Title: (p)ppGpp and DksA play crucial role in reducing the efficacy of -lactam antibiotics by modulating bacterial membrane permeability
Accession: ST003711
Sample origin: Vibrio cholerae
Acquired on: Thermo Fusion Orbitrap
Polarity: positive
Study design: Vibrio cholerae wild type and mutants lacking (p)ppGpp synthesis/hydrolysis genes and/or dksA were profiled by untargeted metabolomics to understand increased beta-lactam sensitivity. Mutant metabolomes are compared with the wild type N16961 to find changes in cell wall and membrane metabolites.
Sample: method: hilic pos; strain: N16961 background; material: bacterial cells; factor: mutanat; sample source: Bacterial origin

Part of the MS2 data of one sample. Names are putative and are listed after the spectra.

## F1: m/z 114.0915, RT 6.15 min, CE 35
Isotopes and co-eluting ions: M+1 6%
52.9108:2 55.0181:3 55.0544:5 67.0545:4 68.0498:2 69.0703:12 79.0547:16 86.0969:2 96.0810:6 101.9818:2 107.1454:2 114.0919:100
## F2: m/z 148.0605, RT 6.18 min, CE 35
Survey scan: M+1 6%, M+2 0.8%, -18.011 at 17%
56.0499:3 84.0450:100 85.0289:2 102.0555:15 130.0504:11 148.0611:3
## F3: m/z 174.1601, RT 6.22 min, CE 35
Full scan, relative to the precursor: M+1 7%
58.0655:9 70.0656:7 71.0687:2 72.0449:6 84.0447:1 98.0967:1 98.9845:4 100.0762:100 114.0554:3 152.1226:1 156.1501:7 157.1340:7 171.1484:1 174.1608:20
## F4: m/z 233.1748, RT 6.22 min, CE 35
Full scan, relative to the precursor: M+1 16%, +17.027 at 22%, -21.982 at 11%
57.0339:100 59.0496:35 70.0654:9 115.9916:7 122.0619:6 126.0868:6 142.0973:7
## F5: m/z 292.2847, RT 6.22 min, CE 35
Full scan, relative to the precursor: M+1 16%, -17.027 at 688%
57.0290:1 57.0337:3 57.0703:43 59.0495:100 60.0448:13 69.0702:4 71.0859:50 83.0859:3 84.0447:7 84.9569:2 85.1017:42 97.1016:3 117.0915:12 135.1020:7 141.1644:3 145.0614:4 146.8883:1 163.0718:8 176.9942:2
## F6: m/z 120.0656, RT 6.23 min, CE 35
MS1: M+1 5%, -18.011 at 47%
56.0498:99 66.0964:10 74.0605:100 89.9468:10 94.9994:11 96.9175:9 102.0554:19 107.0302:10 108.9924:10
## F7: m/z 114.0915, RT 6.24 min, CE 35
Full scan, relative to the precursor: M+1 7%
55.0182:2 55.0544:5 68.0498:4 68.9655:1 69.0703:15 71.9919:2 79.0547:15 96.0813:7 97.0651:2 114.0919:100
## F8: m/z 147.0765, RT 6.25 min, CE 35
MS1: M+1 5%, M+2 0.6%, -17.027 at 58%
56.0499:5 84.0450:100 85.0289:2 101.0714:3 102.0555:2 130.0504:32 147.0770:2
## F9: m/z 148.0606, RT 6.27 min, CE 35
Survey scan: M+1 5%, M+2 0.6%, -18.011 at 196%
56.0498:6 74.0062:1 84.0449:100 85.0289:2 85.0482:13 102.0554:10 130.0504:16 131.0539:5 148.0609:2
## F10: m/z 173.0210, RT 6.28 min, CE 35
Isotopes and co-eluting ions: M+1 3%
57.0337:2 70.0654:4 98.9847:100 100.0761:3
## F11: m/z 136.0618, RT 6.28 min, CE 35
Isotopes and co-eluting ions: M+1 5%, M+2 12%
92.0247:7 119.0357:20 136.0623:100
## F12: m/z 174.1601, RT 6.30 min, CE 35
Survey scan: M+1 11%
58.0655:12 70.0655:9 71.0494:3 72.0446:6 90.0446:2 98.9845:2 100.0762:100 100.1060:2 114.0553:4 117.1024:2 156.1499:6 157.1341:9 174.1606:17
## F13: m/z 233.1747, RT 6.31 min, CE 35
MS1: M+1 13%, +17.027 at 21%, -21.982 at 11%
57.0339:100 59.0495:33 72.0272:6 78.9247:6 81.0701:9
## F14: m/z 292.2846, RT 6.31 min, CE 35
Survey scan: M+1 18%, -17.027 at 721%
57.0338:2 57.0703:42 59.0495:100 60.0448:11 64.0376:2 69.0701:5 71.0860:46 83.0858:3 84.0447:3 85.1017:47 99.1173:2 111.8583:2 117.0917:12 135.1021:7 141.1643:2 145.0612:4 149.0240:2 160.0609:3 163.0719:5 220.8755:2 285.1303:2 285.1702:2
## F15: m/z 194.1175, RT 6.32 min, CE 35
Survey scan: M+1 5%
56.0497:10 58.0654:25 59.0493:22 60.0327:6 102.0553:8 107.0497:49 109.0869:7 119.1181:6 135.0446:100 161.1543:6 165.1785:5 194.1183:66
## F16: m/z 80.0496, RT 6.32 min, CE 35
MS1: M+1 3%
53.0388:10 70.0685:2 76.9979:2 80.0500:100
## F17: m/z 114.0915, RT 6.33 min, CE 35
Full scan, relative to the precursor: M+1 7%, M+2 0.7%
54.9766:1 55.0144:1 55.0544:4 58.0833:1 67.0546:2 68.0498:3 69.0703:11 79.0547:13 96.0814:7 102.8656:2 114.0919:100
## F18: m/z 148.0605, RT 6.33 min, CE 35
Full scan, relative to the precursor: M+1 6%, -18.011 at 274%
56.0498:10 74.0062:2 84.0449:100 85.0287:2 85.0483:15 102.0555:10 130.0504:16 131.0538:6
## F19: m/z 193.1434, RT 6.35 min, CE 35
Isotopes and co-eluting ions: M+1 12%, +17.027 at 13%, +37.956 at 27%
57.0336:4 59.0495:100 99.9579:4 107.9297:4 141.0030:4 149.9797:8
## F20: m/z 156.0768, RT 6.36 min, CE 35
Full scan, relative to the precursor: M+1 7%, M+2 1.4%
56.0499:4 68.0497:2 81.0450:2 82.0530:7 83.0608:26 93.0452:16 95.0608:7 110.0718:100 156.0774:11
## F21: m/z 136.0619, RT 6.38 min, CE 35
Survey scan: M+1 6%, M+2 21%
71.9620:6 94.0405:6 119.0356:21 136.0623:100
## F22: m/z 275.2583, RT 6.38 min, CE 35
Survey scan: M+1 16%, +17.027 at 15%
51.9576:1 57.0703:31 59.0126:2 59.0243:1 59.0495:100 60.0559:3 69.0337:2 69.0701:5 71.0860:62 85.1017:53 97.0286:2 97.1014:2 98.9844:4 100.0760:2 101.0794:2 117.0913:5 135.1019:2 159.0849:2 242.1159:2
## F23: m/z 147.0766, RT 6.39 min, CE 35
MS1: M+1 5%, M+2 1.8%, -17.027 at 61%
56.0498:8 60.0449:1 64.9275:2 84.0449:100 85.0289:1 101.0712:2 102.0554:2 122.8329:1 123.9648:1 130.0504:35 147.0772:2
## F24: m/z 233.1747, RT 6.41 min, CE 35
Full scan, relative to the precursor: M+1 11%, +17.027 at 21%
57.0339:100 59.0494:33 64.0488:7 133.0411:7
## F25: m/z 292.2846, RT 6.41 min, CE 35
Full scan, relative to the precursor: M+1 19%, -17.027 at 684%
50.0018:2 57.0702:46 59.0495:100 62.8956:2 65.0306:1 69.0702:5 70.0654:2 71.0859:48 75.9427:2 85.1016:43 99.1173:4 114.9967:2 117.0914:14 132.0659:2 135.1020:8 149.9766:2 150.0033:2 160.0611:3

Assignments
F1 (114.0915): Ion formula C6H12NO+; adduct and structure open.
Fragment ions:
  55.0181 C3H3O+ (loss of C3H9N)
  55.0544 C4H7+ (loss of C2H5NO)
  67.0545 C5H7+ (loss of CH5NO)
  68.0498 C4H6N+ (loss of C2H6O)
  69.0703 C5H9+ (loss of CH3NO)
  79.0547 C6H7+ (loss of H2O + NH3)
  86.0969 C5H12N+ (loss of CO)
  96.0810 C6H10N+ (loss of H2O)
  114.0919 C6H12NO+ precursor
F2 (148.0605): C5H9NO4, seen as [M+H]+. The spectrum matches glutamic acid, NC(CCC(=O)O)C(=O)O (MSI level 2). Isomers are not excluded. Class: Carboxylic acids and derivatives.
Fragment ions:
  56.0499 C3H6N+ (loss of C2H4O4)
  84.0450 C4H6NO+ (loss of CH2O2 + H2O)
  85.0289 C4H5O2+ (loss of CH5NO2)
  102.0555 C4H8NO2+ (loss of CH2O2)
  130.0504 C5H8NO3+ (loss of H2O)
  148.0611 C5H10NO4+ precursor
F3 (174.1601): Ion formula C8H20N3O+; adduct and structure open. Class: Carboxylic acids and derivatives.
Fragment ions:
  58.0655 C3H8N+
  70.0656 C4H8N+
  72.0449 C3H6NO+
  100.0762 C5H10NO+ (loss of C3H10N2)
  156.1501 C8H18N3+ (loss of H2O)
  157.1340 C8H17N2O+ (loss of NH3)
  174.1608 C8H20N3O+ precursor
F4 (233.1748): Ion formula C12H25O4+; adduct and structure open. (p = 0.99).
Chance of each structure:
  C=CCOCC(C)OCC(C)OCC(C)O as [M+H]+ (0.15)
  Tetrapropylene glycol, CC(O)COC(C)COC(C)COC(C)CO as [M+H-H2O]+ (0.05)
  something else (0.80)
Fragment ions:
  57.0339 C3H5O+
  59.0496 C3H7O+
F5 (292.2847): Ion C16H38NO3+, likely [M+NH4]+ of C16H34O3; structure open. (p = 0.95).
Fragment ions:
  57.0703 C4H9+
  59.0495 C3H7O+
  71.0859 C5H11+
  85.1017 C6H13+
  117.0915 C6H13O2+
  135.1020 C6H15O3+
F6 (120.0656): Ion C4H10NO3+, likely [M+H]+ of C4H9NO3; structure open. Class: Carboxylic acids and derivatives.
Chance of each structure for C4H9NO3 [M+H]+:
  threonine, CC(O)C(N)C(=O)O (0.16)
  something else (0.84)
Fragment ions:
  56.0498 C3H6N+ (loss of CH2O2 + H2O)
  74.0605 C3H8NO+ (loss of CH2O2)
  102.0554 C4H8NO2+ (loss of H2O)
F7 (114.0915): Ion formula C6H12NO+; adduct and structure open.
Fragment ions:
  55.0182 C3H3O+ (loss of C3H9N)
  55.0544 C4H7+ (loss of C2H5NO)
  68.0498 C4H6N+ (loss of C2H6O)
  69.0703 C5H9+ (loss of CH3NO)
  79.0547 C6H7+ (loss of H2O + NH3)
  96.0813 C6H10N+ (loss of H2O)
  97.0651 C6H9O+ (loss of NH3)
  114.0919 C6H12NO+ precursor
F8 (147.0765): [M+H]+, C5H10N2O3, N=C(O)CCC(N)C(=O)O, Glutamine [level 2]. Class: Carboxylic acids and derivatives.
Fragment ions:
  56.0499 C3H6N+ (loss of C2H5NO3)
  84.0450 C4H6NO+ (loss of CH5NO2)
  85.0289 C4H5O2+ (loss of CH6N2O)
  101.0714 C4H9N2O+ (loss of CH2O2)
  102.0555 C4H8NO2+ (loss of CH3NO)
  130.0504 C5H8NO3+ (loss of NH3)
  147.0770 C5H11N2O3+ precursor
F9 (148.0606): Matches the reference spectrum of glutamic acid. Formula C5H9NO4, ion [M+H]+, structure C(CC(N)C(=O)O)C(=O)O. Compound class: Carboxylic acids and derivatives.
Fragment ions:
  56.0498 C3H6N+ (loss of C2H4O4)
  84.0449 C4H6NO+ (loss of CH2O2 + H2O)
  85.0289 C4H5O2+ (loss of CH5NO2)
  102.0554 C4H8NO2+ (loss of CH2O2)
  130.0504 C5H8NO3+ (loss of H2O)
  148.0609 C5H10NO4+ precursor
F10 (173.0210): Ion formula C3H10O6P+; adduct and structure open.
Chance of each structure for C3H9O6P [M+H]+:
  Glycerol 3-phosphate, O=P(O)(O)OCC(O)CO (0.15)
  1,1-dihydroxypropan-2-yl dihydrogen phosphate, CC(OP(=O)(O)O)C(O)O (0.09)
  Glycerol 2-phosphate, O=P(O)(O)OC(CO)CO (0.05)
  1,3-dihydroxypropyl dihydrogen phosphate, O=P(O)(O)OC(O)CCO (0.04)
  something else (0.67)
Fragment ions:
  98.9847 H4O4P+ (loss of C3H6O2)
F11 (136.0618): Ion formula C5H6N5+; adduct and structure open.
Fragment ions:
  92.0247 C4H2N3+ (loss of CH4N2)
  119.0357 C5H3N4+ (loss of NH3)
  136.0623 C5H6N5+ precursor
F12 (174.1601): Ion formula C8H20N3O+; adduct and structure open. Class: Carboxylic acids and derivatives.
Fragment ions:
  58.0655 C3H8N+
  70.0655 C4H8N+
  72.0446 C3H6NO+
  100.0762 C5H10NO+ (loss of C3H10N2)
  156.1499 C8H18N3+ (loss of H2O)
  157.1341 C8H17N2O+ (loss of NH3)
  174.1606 C8H20N3O+ precursor
F13 (233.1747): Ion formula C12H25O4+; adduct and structure open. (p = 0.98).
Chance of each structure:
  C=CCOCC(C)OCC(C)OCC(C)O as [M+H]+ (0.05)
  Tetrapropylene glycol, CC(O)COC(C)COC(C)COC(C)CO as [M+H-H2O]+ (0.05)
  something else (0.90)
Fragment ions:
  57.0339 C3H5O+
  59.0495 C3H7O+
  81.0701 C6H9+
F14 (292.2846): Ion C16H38NO3+, likely [M+NH4]+ of C16H34O3; structure open. (p = 0.95).
Fragment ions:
  57.0703 C4H9+
  59.0495 C3H7O+
  69.0701 C5H9+
  71.0860 C5H11+
  85.1017 C6H13+
  117.0917 C6H13O2+
  135.1021 C6H15O3+
F15 (194.1175): Ion formula C11H16NO2+; adduct and structure open.
Chance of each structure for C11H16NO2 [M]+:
  (4-carboxyphenyl)methyl-trimethylazanium, C[N+](C)(C)Cc1ccc(C(=O)O)cc1 (0.33)
  something else (0.67)
Fragment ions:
  56.0497 C3H6N+
  58.0654 C3H8N+
  59.0493 C3H7O+
  102.0553 C4H8NO2+ (loss of C7H8)
  107.0497 C7H7O+ (loss of C4H9NO)
  135.0446 C8H7O2+ (loss of C3H9N)
  194.1183 C11H16NO2+ precursor
F16 (80.0496): Ion formula C5H6N+; adduct and structure open. (p = 1.00).
Fragment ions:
  53.0388 C4H5+ (loss of HCN)
  80.0500 C5H6N+ precursor
F17 (114.0915): Ion formula C6H12NO+; adduct and structure open. (p = 1.00).
Fragment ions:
  55.0544 C4H7+ (loss of C2H5NO)
  67.0546 C5H7+ (loss of CH5NO)
  68.0498 C4H6N+ (loss of C2H6O)
  69.0703 C5H9+ (loss of CH3NO)
  79.0547 C6H7+ (loss of H2O + NH3)
  96.0814 C6H10N+ (loss of H2O)
  114.0919 C6H12NO+ precursor
F18 (148.0605): glutamic acid, C5H9NO4, [M+H]+, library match (level 2). SMILES NC(CCC(=O)O)C(=O)O. Class: Carboxylic acids and derivatives.
Fragment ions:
  56.0498 C3H6N+ (loss of C2H4O4)
  84.0449 C4H6NO+ (loss of CH2O2 + H2O)
  85.0287 C4H5O2+ (loss of CH5NO2)
  102.0555 C4H8NO2+ (loss of CH2O2)
  130.0504 C5H8NO3+ (loss of H2O)
F19 (193.1434): Ion C9H21O4+, likely [M+H]+ of C9H20O4; structure open. Class: Organooxygen compounds. (p = 0.94).
Chance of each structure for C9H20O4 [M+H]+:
  2-[2-(2-hydroxypropoxy)propoxy]propan-1-ol, CC(O)COC(C)COC(C)CO (0.06)
  1-[2-(2-hydroxypropoxy)propoxy]propan-2-ol, CC(O)COCC(C)OCC(C)O (0.06)
  something else (0.88)
Fragment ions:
  57.0336 C3H5O+
  59.0495 C3H7O+
F20 (156.0768): Neutral formula C6H9N3O2 ([M+H]+); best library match histidine, SMILES NC(Cc1cnc[nH]1)C(=O)O. Class: Organic acids and derivatives > Carboxylic acids and derivatives.
Fragment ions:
  56.0499 C3H6N+
  68.0497 C4H6N+ (loss of C2H4N2O2)
  81.0450 C4H5N2+ from *Cc1cnc[nH]1
  83.0608 C4H7N2+ from *Cc1cnc[nH]1
  93.0452 C5H5N2+ (loss of CH5NO2)
  95.0608 C5H7N2+ (loss of CH3NO2)
  110.0718 C5H8N3+ histidine immonium
  156.0774 C6H10N3O2+ precursor
F21 (136.0619): Ion formula C5H6N5+; adduct and structure open. Possibly formed in the source. (p = 1.00).
Fragment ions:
  94.0405 C4H4N3+ (loss of CH2N2)
  119.0356 C5H3N4+ (loss of NH3)
  136.0623 C5H6N5+ precursor
F22 (275.2583): Ion C16H35O3+, likely [M+H]+ of C16H34O3; structure open.
Chance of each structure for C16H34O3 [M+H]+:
  1-(1-decoxypropan-2-yloxy)propan-2-ol, CCCCCCCCCCOCC(C)OCC(C)O (0.11)
  CC(C)CCCC(C)CCOCC(C)OCC(C)O (in silico) (0.08)
  something else (0.81)
Fragment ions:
  57.0703 C4H9+
  59.0495 C3H7O+
  69.0701 C5H9+
  71.0860 C5H11+
  85.1017 C6H13+
  117.0913 C6H13O2+
F23 (147.0766): [M+H]+ of Glutamine (C5H10N2O3); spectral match. N=C(O)CCC(N)C(=O)O. Belongs to Organic acids and derivatives > Carboxylic acids and derivatives.
Fragment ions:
  56.0498 C3H6N+ (loss of C2H5NO3)
  84.0449 C4H6NO+ (loss of CH5NO2)
  85.0289 C4H5O2+ (loss of CH6N2O)
  101.0712 C4H9N2O+ (loss of CH2O2)
  102.0554 C4H8NO2+ (loss of CH3NO)
  130.0504 C5H8NO3+ (loss of NH3)
  147.0772 C5H11N2O3+ precursor
F24 (233.1747): Ion formula C12H25O4+; adduct and structure open. (p = 0.95).
Fragment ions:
  57.0339 C3H5O+
  59.0494 C3H7O+
F25 (292.2846): Ion C16H38NO3+, likely [M+NH4]+ of C16H34O3; structure open.
Fragment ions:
  57.0702 C4H9+
  59.0495 C3H7O+
  69.0702 C5H9+
  71.0859 C5H11+
  85.1016 C6H13+
  117.0914 C6H13O2+
  135.1020 C6H15O3+
